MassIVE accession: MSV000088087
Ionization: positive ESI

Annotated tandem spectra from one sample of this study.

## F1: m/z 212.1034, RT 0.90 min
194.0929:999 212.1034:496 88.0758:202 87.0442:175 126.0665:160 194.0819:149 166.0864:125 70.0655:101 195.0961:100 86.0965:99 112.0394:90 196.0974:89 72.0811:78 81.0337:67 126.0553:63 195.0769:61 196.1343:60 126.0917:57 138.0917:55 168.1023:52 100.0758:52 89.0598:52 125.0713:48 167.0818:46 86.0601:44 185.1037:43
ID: Ion C9H14N3O3+, likely [M+H]+ of C9H13N3O3; structure open. Confidence 0.92.
Annotated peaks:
- 212.1034 = C9H14N3O3+ precursor
- 195.0769 = C9H11N2O3+ (loss of NH3)
- 194.0929 = C9H12N3O2+ (loss of H2O)
- 167.0818 = C8H11N2O2+ (loss of CH3NO)
- 138.0917 = C8H12NO+ (loss of CH2N2O2)
- 126.0917 = C7H12NO+ (loss of C2H2N2O2)
- 126.0665 = C5H8N3O+ (loss of C4H6O2)
- 126.0553 = C6H8NO2+ (loss of C3H6N2O)
- 125.0713 = C6H9N2O+ (loss of C3H5NO2)
- 112.0394 = C5H6NO2+ (loss of C4H8N2O)
- 100.0758 = C5H10NO+ (loss of C4H4N2O2)
- 89.0598 = C4H9O2+ (loss of C5H5N3O)
- 88.0758 = C4H10NO+ (loss of C5H4N2O2)
- 87.0442 = C4H7O2+ (loss of C5H7N3O)
- 86.0965 = C5H12N+ (loss of C4H2N2O3)
- 86.0601 = C4H8NO+ (loss of C5H6N2O2)
- 81.0337 = C5H5O+ (loss of C4H9N3O2)
- 72.0811 = C4H10N+ (loss of C5H4N2O3)
- 70.0655 = C4H8N+ (loss of C5H6N2O3)

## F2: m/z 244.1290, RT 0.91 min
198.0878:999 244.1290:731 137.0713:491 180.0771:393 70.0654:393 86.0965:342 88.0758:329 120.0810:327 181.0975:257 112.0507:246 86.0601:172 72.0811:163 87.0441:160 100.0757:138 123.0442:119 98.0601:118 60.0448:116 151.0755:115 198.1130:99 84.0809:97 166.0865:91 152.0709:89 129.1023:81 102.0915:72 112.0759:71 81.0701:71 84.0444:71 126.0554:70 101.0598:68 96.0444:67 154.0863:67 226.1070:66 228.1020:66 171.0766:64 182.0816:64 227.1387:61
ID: Ion formula probably C10H18N3O4+. Confidence 0.63.
Annotated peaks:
- 244.1290 = C10H18N3O4+ precursor
- 198.0878 = C8H12N3O3+ (loss of C2H6O)
- 181.0975 = C9H13N2O2+ (loss of CH5NO2)
- 180.0771 = C8H10N3O2+ (loss of C2H8O2)
- 171.0766 = C7H11N2O3+ (loss of C3H7NO)
- 166.0865 = C9H12NO2+ (loss of CH6N2O2)
- 154.0863 = C8H12NO2+ (loss of C2H6N2O2)
- 152.0709 = C8H10NO2+ (loss of C2H8N2O2)
- 151.0755 = C9H11O2+ (loss of CH7N3O2)
- 137.0713 = C7H9N2O+ (loss of C3H9NO3)
- 129.1023 = C6H13N2O+ (loss of C4H5NO3)
- 126.0554 = C6H8NO2+ (loss of C4H10N2O2)
- 123.0442 = C7H7O2+ (loss of C3H11N3O2)
- 120.0810 = C8H10N+ (loss of C2H8N2O4)
- 112.0759 = C6H10NO+ (loss of C4H8N2O3)
- 112.0507 = C4H6N3O+ (loss of C6H12O3)
- 102.0915 = C5H12NO+ (loss of C5H6N2O3)
- 101.0598 = C5H9O2+ (loss of C5H9N3O2)
- 100.0757 = C5H10NO+ (loss of C5H8N2O3)
- 98.0601 = C5H8NO+ (loss of C5H10N2O3)
- 96.0444 = C5H6NO+ (loss of C5H12N2O3)
- 88.0758 = C4H10NO+ (loss of C6H8N2O3)
- 87.0441 = C4H7O2+ (loss of C6H11N3O2)
- 86.0965 = C5H12N+ (loss of C5H6N2O4)
- 86.0601 = C4H8NO+ (loss of C6H10N2O3)
- 84.0809 = C5H10N+ (loss of C5H8N2O4)
- 84.0444 = C4H6NO+ (loss of C6H12N2O3)
- 81.0701 = C6H9+ (loss of C4H9N3O4)
- 72.0811 = C4H10N+ (loss of C6H8N2O4)
- 70.0654 = C4H8N+ (loss of C6H10N2O4)
- 60.0448 = C2H6NO+ (loss of C8H12N2O3)

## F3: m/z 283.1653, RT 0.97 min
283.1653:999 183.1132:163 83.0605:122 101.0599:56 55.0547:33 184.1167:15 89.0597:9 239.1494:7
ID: Ion formula probably C14H23N2O4+. Confidence 0.62.
Structure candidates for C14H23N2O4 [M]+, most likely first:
- Cc1n(CCCCC(=O)O)cc[n+]1CCCCC(=O)O (in silico) (16%)
- something else (84%)
Annotated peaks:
- 283.1653 = C14H23N2O4+ precursor
- 183.1132 = C9H15N2O2+ (loss of C5H8O2)
- 101.0599 = C5H9O2+ (loss of C9H14N2O2)
- 83.0605 = C4H7N2+
- 55.0547 = C4H7+

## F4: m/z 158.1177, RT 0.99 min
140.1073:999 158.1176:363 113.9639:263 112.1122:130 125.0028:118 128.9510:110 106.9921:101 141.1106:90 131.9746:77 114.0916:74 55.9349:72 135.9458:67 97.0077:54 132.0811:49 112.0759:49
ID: The ion is C8H16NO2+. Confidence 1.00.
Annotated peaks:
- 158.1176 = C8H16NO2+ precursor
- 140.1073 = C8H14NO+ (loss of H2O)
- 114.0916 = C6H12NO+ (loss of C2H4O)
- 112.1122 = C7H14N+ (loss of CH2O2)
- 112.0759 = C6H10NO+ (loss of C2H6O)

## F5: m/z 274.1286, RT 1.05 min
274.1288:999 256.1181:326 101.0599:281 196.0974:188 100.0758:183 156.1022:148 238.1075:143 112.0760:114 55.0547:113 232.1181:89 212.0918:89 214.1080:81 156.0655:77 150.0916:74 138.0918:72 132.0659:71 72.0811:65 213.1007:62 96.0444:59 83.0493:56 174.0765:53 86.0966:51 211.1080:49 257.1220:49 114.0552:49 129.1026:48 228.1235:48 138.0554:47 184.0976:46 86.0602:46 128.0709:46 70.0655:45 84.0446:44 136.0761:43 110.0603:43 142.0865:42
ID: The ion is C12H20NO6+. Confidence 0.99.
Annotated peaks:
- 274.1288 = C12H20NO6+ precursor
- 256.1181 = C12H18NO5+ (loss of H2O)
- 238.1075 = C12H16NO4+ (loss of 2 H2O)
- 232.1181 = C10H18NO5+ (loss of C2H2O)
- 228.1235 = C11H18NO4+ (loss of CH2O2)
- 214.1080 = C10H16NO4+ (loss of C2H4O2)
- 213.1007 = C10H15NO4+•
- 212.0918 = C10H14NO4+ (loss of C2H6O2)
- 196.0974 = C10H14NO3+ (loss of C2H6O3)
- 184.0976 = C9H14NO3+ (loss of C3H6O3)
- 174.0765 = C7H12NO4+ (loss of C5H8O2)
- 156.1022 = C8H14NO2+ (loss of C4H6O4)
- 156.0655 = C7H10NO3+ (loss of C5H10O3)
- 150.0916 = C9H12NO+ (loss of C3H8O5)
- 142.0865 = C7H12NO2+ (loss of C5H8O4)
- 138.0918 = C8H12NO+ (loss of C4H8O5)
- 138.0554 = C7H8NO2+ (loss of C5H12O4)
- 136.0761 = C8H10NO+ (loss of C4H10O5)
- 132.0659 = C5H10NO3+ (loss of C7H10O3)
- 128.0709 = C6H10NO2+ (loss of C6H10O4)
- 114.0552 = C5H8NO2+ (loss of C7H12O4)
- 112.0760 = C6H10NO+ (loss of C6H10O5)
- 110.0603 = C6H8NO+ (loss of C6H12O5)
- 101.0599 = C5H9O2+ (loss of C7H11NO4)
- 100.0758 = C5H10NO+ (loss of C7H10O5)
- 96.0444 = C5H6NO+ (loss of C7H14O5)
- 86.0966 = C5H12N+ (loss of C7H8O6)
- 86.0602 = C4H8NO+ (loss of C8H12O5)
- 84.0446 = C4H6NO+ (loss of C8H14O5)
- 83.0493 = C5H7O+ (loss of C7H13NO5)
- 72.0811 = C4H10N+
- 70.0655 = C4H8N+
- 55.0547 = C4H7+

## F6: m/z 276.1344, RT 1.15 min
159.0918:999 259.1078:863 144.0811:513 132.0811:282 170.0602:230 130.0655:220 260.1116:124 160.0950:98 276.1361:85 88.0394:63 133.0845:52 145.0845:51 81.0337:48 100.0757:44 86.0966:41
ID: The ion is C14H18N3O3+. Likely class: Carboxylic acids and derivatives. Confidence 1.00.
Annotated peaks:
- 276.1361 = C14H18N3O3+ precursor
- 259.1078 = C14H15N2O3+ (loss of NH3)
- 170.0602 = C11H8NO+ (loss of C3H10N2O2)
- 159.0918 = C10H11N2+ (loss of C4H7NO3)
- 144.0811 = C10H10N+ (loss of C4H8N2O3)
- 132.0811 = C9H10N+ (loss of C5H8N2O3)
- 130.0655 = C9H8N+ (loss of C5H10N2O3)
- 100.0757 = C5H10NO+ (loss of C9H8N2O2)
- 88.0394 = C3H6NO2+ (loss of C11H12N2O)
- 86.0966 = C5H12N+ (loss of C9H6N2O3)
- 81.0337 = C5H5O+ (loss of C9H13N3O2)

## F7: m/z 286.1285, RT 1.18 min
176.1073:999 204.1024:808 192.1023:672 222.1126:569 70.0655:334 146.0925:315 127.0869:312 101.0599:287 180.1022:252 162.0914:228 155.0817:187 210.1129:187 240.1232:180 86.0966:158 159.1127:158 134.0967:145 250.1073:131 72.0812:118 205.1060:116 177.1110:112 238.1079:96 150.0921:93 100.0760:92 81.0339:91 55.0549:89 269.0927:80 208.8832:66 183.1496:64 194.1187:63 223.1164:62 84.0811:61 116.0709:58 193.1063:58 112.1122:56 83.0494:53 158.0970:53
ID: Ion C13H20NO6+, likely [M+H]+ of C13H19NO6; structure open. Confidence 0.93.
Annotated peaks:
- 250.1073 = C13H16NO4+ (loss of 2 H2O)
- 240.1232 = C12H18NO4+ (loss of CH2O2)
- 238.1079 = C12H16NO4+ (loss of CH4O2)
- 222.1126 = C12H16NO3+ (loss of CH2O2 + H2O)
- 210.1129 = C11H16NO3+ (loss of C2H4O3)
- 204.1024 = C12H14NO2+ (loss of CH6O4)
- 194.1187 = C11H16NO2+ (loss of C2H4O4)
- 192.1023 = C11H14NO2+ (loss of C2H6O4)
- 180.1022 = C10H14NO2+ (loss of C3H6O4)
- 176.1073 = C11H14NO+ (loss of C2H6O5)
- 162.0914 = C10H12NO+ (loss of C3H8O5)
- 158.0970 = C11H12N+ (loss of C2H8O6)
- 150.0921 = C9H12NO+ (loss of C4H8O5)
- 134.0967 = C9H12N+ (loss of C4H8O6)
- 116.0709 = C5H10NO2+ (loss of C8H10O4)
- 112.1122 = C7H14N+ (loss of C6H6O6)
- 101.0599 = C5H9O2+ (loss of C8H11NO4)
- 100.0760 = C5H10NO+ (loss of C8H10O5)
- 86.0966 = C5H12N+
- 84.0811 = C5H10N+
- 83.0494 = C5H7O+
- 81.0339 = C5H5O+
- 72.0812 = C4H10N+
- 70.0655 = C4H8N+
- 55.0549 = C4H7+

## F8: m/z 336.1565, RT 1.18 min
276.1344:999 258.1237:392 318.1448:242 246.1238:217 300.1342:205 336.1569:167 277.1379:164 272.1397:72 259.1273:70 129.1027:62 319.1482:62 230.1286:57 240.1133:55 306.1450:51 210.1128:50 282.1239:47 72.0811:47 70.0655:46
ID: Ion C16H22N3O5+, likely [M+H]+ of C16H21N3O5; structure open. Confidence 0.94.
Annotated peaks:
- 336.1569 = C16H22N3O5+ precursor
- 318.1448 = C16H20N3O4+ (loss of H2O)
- 306.1450 = C15H20N3O4+ (loss of CH2O)
- 300.1342 = C16H18N3O3+ (loss of 2 H2O)
- 282.1239 = C16H16N3O2+ (loss of 3 H2O)
- 276.1344 = C14H18N3O3+ (loss of C2H4O2)
- 272.1397 = C15H18N3O2+ (loss of CH2O2 + H2O)
- 258.1237 = C14H16N3O2+ (loss of C2H6O3)
- 246.1238 = C13H16N3O2+ (loss of C3H6O3)
- 240.1133 = C14H14N3O+ (loss of C2H8O4)
- 230.1286 = C13H16N3O+ (loss of C3H6O4)
- 210.1128 = C11H16NO3+ (loss of C5H6N2O2)
- 129.1027 = C6H13N2O+
- 72.0811 = C4H10N+
- 70.0655 = C4H8N+

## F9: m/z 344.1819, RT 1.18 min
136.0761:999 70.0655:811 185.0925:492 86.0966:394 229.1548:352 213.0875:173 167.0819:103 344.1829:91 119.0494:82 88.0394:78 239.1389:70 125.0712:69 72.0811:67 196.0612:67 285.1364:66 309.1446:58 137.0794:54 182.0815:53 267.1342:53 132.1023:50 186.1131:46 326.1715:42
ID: Ion C15H26N3O6+, likely [M+H]+ of C15H25N3O6; structure open. Confidence 0.96.
Structure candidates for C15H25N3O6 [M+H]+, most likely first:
- Asp-Pro-Ile, CCC(C)C(NC(=O)C1CCCN1C(=O)C(N)CC(=O)O)C(=O)O (6%)
- Asp-Pro-Leu, CC(C)CC(NC(=O)C1CCCN1C(=O)C(N)CC(=O)O)C(=O)O (4%)
- something else (90%)
Annotated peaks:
- 344.1829 = C15H26N3O6+ precursor
- 326.1715 = C15H24N3O5+ (loss of H2O)
- 309.1446 = C15H21N2O5+ (loss of H2O + NH3)
- 267.1342 = C13H19N2O4+ (loss of C2H7NO2)
- 239.1389 = C12H19N2O3+ (loss of C3H7NO3)
- 229.1548 = C11H21N2O3+ (loss of C4H5NO3)
- 213.0875 = C9H13N2O4+ (loss of C6H13NO2)
- 196.0612 = C9H10NO4+ (loss of C6H16N2O2)
- 186.1131 = C9H16NO3+ (loss of C6H10N2O3)
- 185.0925 = C8H13N2O3+ (loss of C7H13NO3)
- 182.0815 = C9H12NO3+ (loss of C6H14N2O3)
- 167.0819 = C8H11N2O2+ (loss of C7H15NO4)
- 136.0761 = C8H10NO+
- 132.1023 = C6H14NO2+
- 125.0712 = C6H9N2O+
- 119.0494 = C8H7O+
- 88.0394 = C3H6NO2+
- 86.0966 = C5H12N+
- 72.0811 = C4H10N+
- 70.0655 = C4H8N+

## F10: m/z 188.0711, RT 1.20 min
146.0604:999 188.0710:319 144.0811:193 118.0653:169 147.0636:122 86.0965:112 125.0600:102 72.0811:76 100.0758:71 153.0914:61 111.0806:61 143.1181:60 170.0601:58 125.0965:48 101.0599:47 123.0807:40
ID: The ion is C11H10NO2+. Confidence 0.98.
Annotated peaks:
- 188.0710 = C11H10NO2+ precursor
- 170.0601 = C11H8NO+ (loss of H2O)
- 146.0604 = C9H8NO+ (loss of C2H2O)
- 144.0811 = C10H10N+ (loss of CO2)
- 118.0653 = C8H8N+ (loss of C3H2O2)

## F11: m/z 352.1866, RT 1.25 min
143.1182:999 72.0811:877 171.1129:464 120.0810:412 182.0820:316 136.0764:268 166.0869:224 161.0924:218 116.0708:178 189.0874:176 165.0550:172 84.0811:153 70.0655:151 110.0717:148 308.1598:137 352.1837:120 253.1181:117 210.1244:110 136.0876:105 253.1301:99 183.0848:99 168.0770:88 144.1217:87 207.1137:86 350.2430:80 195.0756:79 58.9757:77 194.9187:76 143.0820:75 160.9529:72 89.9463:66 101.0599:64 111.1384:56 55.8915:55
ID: Ion C17H26N3O5+, likely [M+H]+ of C17H25N3O5; structure open. Likely class: Polypeptides. Confidence 0.97.
Structure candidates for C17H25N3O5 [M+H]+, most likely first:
- Ala-Val-Tyr, CC(N)C(=O)NC(C(=O)NC(Cc1ccc(O)cc1)C(=O)O)C(C)C (51%)
- Val-Ala-Tyr, CC(NC(=O)C(N)C(C)C)C(=O)NC(Cc1ccc(O)cc1)C(=O)O (10%)
- Gly-Leu-Tyr, CC(C)CC(NC(=O)CN)C(=O)NC(Cc1ccc(O)cc1)C(=O)O (8%)
- something else (31%)
Annotated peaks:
- 352.1837 = C17H26N3O5+ precursor
- 253.1181 = C12H17N2O4+ (loss of C5H9NO)
- 210.1244 = C10H16N3O2+ (loss of C7H10O3)
- 207.1137 = C11H15N2O2+ (loss of C6H11NO3)
- 189.0874 = C7H13N2O4+ (loss of C10H13NO)
- 182.0820 = C9H12NO3+ (loss of C8H14N2O2)
- 171.1129 = C8H15N2O2+ (loss of C9H11NO3)
- 168.0770 = C7H10N3O2+ (loss of C10H16O3)
- 166.0869 = C9H12NO2+ (loss of C8H14N2O3)
- 165.0550 = C9H9O3+ (loss of C8H17N3O2)
- 161.0924 = C6H13N2O3+ (loss of C11H13NO2)
- 143.1182 = C7H15N2O+
- 143.0820 = C6H11N2O2+
- 136.0876 = C7H10N3+
- 136.0764 = C8H10NO+
- 120.0810 = C8H10N+
- 116.0708 = C5H10NO2+
- 110.0717 = C5H8N3+
- 101.0599 = C5H9O2+
- 84.0811 = C5H10N+
- 72.0811 = C4H10N+
- 70.0655 = C4H8N+

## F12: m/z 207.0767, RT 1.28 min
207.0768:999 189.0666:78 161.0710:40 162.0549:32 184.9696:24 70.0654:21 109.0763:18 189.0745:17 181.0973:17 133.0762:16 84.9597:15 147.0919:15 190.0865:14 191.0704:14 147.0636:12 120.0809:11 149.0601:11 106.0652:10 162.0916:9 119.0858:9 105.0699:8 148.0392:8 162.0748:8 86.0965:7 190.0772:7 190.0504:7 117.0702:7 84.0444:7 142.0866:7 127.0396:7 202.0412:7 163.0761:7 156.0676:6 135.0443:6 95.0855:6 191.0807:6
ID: Ion C10H11N2O3+, likely [M+H]+ of C10H10N2O3; structure open. Confidence 0.72.
Annotated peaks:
- 207.0768 = C10H11N2O3+ precursor
- 190.0504 = C10H8NO3+ (loss of NH3)
- 189.0666 = C10H9N2O2+ (loss of H2O)
- 162.0549 = C9H8NO2+ (loss of CH3NO)
- 161.0710 = C9H9N2O+ (loss of CH2O2)
- 149.0601 = C9H9O2+ (loss of CH2N2O)
- 148.0392 = C8H6NO2+ (loss of C2H5NO)
- 135.0443 = C8H7O2+ (loss of C2H4N2O)
- 133.0762 = C8H9N2+ (loss of C2H2O3)
- 127.0396 = C6H7O3+ (loss of C4H4N2)
- 120.0809 = C8H10N+ (loss of C2HNO3)
- 119.0858 = C9H11+ (loss of CN2O3)
- 117.0702 = C9H9+ (loss of CH2N2O3)
- 109.0763 = C6H9N2+ (loss of C4H2O3)
- 106.0652 = C7H8N+ (loss of C3H3NO3)
- 105.0699 = C8H9+ (loss of C2H2N2O3)
- 95.0855 = C7H11+ (loss of C3N2O3)
- 84.0444 = C4H6NO+ (loss of C6H5NO2)
- 70.0654 = C4H8N+ (loss of C6H3NO3)

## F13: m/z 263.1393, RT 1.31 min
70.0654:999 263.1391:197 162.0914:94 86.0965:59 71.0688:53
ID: The ion is C14H19N2O3+. Likely class: Carboxylic acids and derivatives. Confidence 0.99.
Annotated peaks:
- 263.1391 = C14H19N2O3+ precursor
- 162.0914 = C10H12NO+ (loss of C4H7NO2)
- 86.0965 = C5H12N+ (loss of C9H7NO3)
- 70.0654 = C4H8N+ (loss of C10H11NO3)

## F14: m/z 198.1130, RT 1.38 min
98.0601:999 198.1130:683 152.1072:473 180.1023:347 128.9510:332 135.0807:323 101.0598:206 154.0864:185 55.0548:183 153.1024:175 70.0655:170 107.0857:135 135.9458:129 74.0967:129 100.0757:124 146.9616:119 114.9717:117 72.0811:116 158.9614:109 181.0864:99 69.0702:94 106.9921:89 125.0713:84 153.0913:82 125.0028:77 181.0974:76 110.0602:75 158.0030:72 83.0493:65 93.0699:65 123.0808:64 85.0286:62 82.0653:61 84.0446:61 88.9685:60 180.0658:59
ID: The ion is C10H16NO3+. Confidence 0.97.
Annotated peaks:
- 198.1130 = C10H16NO3+ precursor
- 181.0864 = C10H13O3+ (loss of NH3)
- 180.1023 = C10H14NO2+ (loss of H2O)
- 154.0864 = C8H12NO2+ (loss of C2H4O)
- 153.0913 = C9H13O2+ (loss of CH3NO)
- 152.1072 = C9H14NO+ (loss of CH2O2)
- 135.0807 = C9H11O+ (loss of CH5NO2)
- 123.0808 = C8H11O+ (loss of C2H5NO2)
- 110.0602 = C6H8NO+ (loss of C4H8O2)
- 107.0857 = C8H11+ (loss of C2H5NO3)
- 101.0598 = C5H9O2+ (loss of C5H7NO)
- 100.0757 = C5H10NO+ (loss of C5H6O2)
- 98.0601 = C5H8NO+ (loss of C5H8O2)
- 93.0699 = C7H9+ (loss of C3H7NO3)
- 85.0286 = C4H5O2+ (loss of C6H11NO)
- 84.0446 = C4H6NO+ (loss of C6H10O2)
- 83.0493 = C5H7O+ (loss of C5H9NO2)
- 82.0653 = C5H8N+ (loss of C5H8O3)
- 74.0967 = C4H12N+ (loss of C6H4O3)
- 72.0811 = C4H10N+ (loss of C6H6O3)
- 70.0655 = C4H8N+ (loss of C6H8O3)
- 69.0702 = C5H9+ (loss of C5H7NO3)
- 55.0548 = C4H7+ (loss of C6H9NO3)

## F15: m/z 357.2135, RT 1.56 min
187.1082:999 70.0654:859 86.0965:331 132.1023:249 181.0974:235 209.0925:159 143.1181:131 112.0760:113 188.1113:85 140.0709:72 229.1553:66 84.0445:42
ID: Ion C16H29N4O5+, likely [M+H]+ of C16H28N4O5; structure open. Likely class: Polypeptides. Confidence 0.97.
Annotated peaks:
- 229.1553 = C11H21N2O3+ (loss of C5H8N2O2)
- 209.0925 = C10H13N2O3+ (loss of C6H16N2O2)
- 187.1082 = C8H15N2O3+ (loss of C8H14N2O2)
- 181.0974 = C9H13N2O2+ (loss of C7H16N2O3)
- 143.1181 = C7H15N2O+
- 140.0709 = C7H10NO2+
- 132.1023 = C6H14NO2+
- 112.0760 = C6H10NO+
- 86.0965 = C5H12N+
- 84.0445 = C4H6NO+
- 70.0654 = C4H8N+

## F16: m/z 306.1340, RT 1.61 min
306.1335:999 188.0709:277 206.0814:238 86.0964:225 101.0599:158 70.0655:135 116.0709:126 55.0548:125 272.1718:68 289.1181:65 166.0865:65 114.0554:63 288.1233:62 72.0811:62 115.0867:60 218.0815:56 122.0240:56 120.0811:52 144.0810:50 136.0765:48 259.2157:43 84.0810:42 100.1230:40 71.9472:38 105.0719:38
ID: Ion formula probably C16H20NO5+. Confidence 0.81.
Structure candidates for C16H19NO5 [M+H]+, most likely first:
- zanthodioline, COc1cccc2c3c(c(=O)n(C)c12)C(O)C(O)C(C)(C)O3 (11%)
- something else (89%)
Annotated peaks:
- 306.1335 = C16H20NO5+ precursor
- 288.1233 = C16H18NO4+ (loss of H2O)
- 218.0815 = C12H12NO3+ (loss of C4H8O2)
- 206.0814 = C11H12NO3+ (loss of C5H8O2)
- 188.0709 = C11H10NO2+ (loss of C5H10O3)
- 166.0865 = C9H12NO2+ (loss of C7H8O3)
- 144.0810 = C10H10N+ (loss of C6H10O5)
- 136.0765 = C8H10NO+ (loss of C8H10O4)
- 122.0240 = C6H4NO2+ (loss of C10H16O3)
- 120.0811 = C8H10N+ (loss of C8H10O5)
- 116.0709 = C5H10NO2+ (loss of C11H10O3)
- 114.0554 = C5H8NO2+ (loss of C11H12O3)
- 101.0599 = C5H9O2+
- 86.0964 = C5H12N+
- 84.0810 = C5H10N+
- 72.0811 = C4H10N+
- 70.0655 = C4H8N+
- 55.0548 = C4H7+

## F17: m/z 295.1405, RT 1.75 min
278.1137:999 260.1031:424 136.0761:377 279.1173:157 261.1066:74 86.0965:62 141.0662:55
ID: Ion C13H19N4O4+, likely [M+NH4]+ of C13H15N3O4; structure open. Confidence 0.80.
Annotated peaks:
- 278.1137 = C13H16N3O4+ (loss of NH3)
- 260.1031 = C13H14N3O3+ (loss of H2O + NH3)
- 141.0662 = C6H9N2O2+ (loss of C7H10N2O2)
- 136.0761 = C8H10NO+ (loss of C5H9N3O3)
- 86.0965 = C5H12N+

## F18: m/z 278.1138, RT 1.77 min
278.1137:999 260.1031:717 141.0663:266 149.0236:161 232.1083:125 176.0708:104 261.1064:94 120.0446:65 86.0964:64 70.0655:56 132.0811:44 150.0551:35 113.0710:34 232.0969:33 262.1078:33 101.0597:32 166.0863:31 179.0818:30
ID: The ion is C13H16N3O4+. Confidence 0.99.
Annotated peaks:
- 278.1137 = C13H16N3O4+ precursor
- 260.1031 = C13H14N3O3+ (loss of H2O)
- 232.1083 = C12H14N3O2+ (loss of CH2O2)
- 179.0818 = C9H11N2O2+ (loss of C4H5NO2)
- 176.0708 = C10H10NO2+ (loss of C3H6N2O2)
- 166.0863 = C9H12NO2+ (loss of C4H4N2O2)
- 150.0551 = C8H8NO2+ (loss of C5H8N2O2)
- 149.0236 = C8H5O3+ (loss of C5H11N3O)
- 141.0663 = C6H9N2O2+ (loss of C7H7NO2)
- 132.0811 = C9H10N+ (loss of C4H6N2O4)
- 120.0446 = C7H6NO+ (loss of C6H10N2O3)
- 113.0710 = C5H9N2O+ (loss of C8H7NO3)
- 101.0597 = C5H9O2+ (loss of C8H7N3O2)
- 86.0964 = C5H12N+ (loss of C8H4N2O4)
- 70.0655 = C4H8N+
